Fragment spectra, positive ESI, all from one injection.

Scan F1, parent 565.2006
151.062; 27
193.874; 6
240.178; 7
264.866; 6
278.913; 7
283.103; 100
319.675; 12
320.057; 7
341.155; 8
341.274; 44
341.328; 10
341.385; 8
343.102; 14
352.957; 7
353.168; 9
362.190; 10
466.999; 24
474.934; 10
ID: Unassigned. Observed at 107 s.

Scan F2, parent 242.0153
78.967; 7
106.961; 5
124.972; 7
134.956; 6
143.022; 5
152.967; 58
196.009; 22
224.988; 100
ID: Ion C6H12NO5S2+; neutral C6H11NO5S2, RDBE 2; structure open. Observed at 71 s.
Peak formulas, by exact mass: m/z 78.967 CH3S2+; m/z 106.961 C2H3OS2+; m/z 124.972 C2H5O2S2+; m/z 134.956 C3H3O2S2+; m/z 152.967 C3H5O3S2+ (loss of C3H7NO2); m/z 196.009 C5H10NO3S2+ (loss of CH2O2); m/z 224.988 C6H9O5S2+ (loss of NH3)

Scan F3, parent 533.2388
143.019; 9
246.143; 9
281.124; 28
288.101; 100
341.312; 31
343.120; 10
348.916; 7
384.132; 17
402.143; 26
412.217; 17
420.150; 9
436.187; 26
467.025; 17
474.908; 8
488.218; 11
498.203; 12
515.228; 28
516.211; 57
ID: Ion C21H37N6O8S+, likely [M+H]+ of C21H36N6O8S; structure open. (p = 0.96). Observed at 143 s.
Peak formulas, by exact mass: m/z 143.019 C2H7O7+; m/z 246.143 C10H20N3O4+; m/z 281.124 C12H17N4O4+; m/z 343.120 C16H23O6S+; m/z 384.132 C15H22N5O5S+; m/z 402.143 C15H24N5O6S+; m/z 412.217 C18H30N5O6+; m/z 488.218 C20H34N5O7S+ (loss of CH3NO); m/z 515.228 C21H35N6O7S+ (loss of H2O); m/z 516.211 C21H34N5O8S+ (loss of NH3)

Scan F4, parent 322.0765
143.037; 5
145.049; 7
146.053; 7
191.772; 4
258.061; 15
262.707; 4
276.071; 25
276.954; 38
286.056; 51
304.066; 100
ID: Ion C11H16NO10+, likely [M+H]+ of C11H15NO10; structure open. (p = 0.94). Observed at 80 s.
Peak formulas, by exact mass: m/z 145.049 C6H9O4+; m/z 258.061 C10H12NO7+ (loss of CH2O2 + H2O); m/z 276.071 C10H14NO8+ (loss of CH2O2); m/z 286.056 C11H12NO8+ (loss of 2 H2O); m/z 304.066 C11H14NO9+ (loss of H2O)

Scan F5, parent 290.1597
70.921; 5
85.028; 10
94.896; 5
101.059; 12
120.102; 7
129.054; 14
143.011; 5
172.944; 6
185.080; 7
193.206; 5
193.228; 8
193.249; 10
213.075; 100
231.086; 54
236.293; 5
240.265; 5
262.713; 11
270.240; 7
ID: The ion is C13H24NO6+. (p = 0.99). Observed at 159 s.
Peak formulas, by exact mass: m/z 85.028 C4H5O2+; m/z 101.059 C5H9O2+; m/z 120.102 C5H14NO2+; m/z 129.054 C6H9O3+; m/z 185.080 C9H13O4+; m/z 213.075 C10H13O5+ (loss of C3H11NO); m/z 231.086 C10H15O6+ (loss of C3H9N)

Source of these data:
Sample origin: Homo sapiens
Mass spectrometer: LTQ Orbitrap
Treatment: blueberry (Vaccinium corymbosum) supplement
Method: positive ionization, DDA, LTQ Orbitrap
Material: urine
Time: 0 min
Study: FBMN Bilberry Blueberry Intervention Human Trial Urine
Keywords: Metabolomics, Clinical trial, Human Urine, High Resolution LC-MS
Accession: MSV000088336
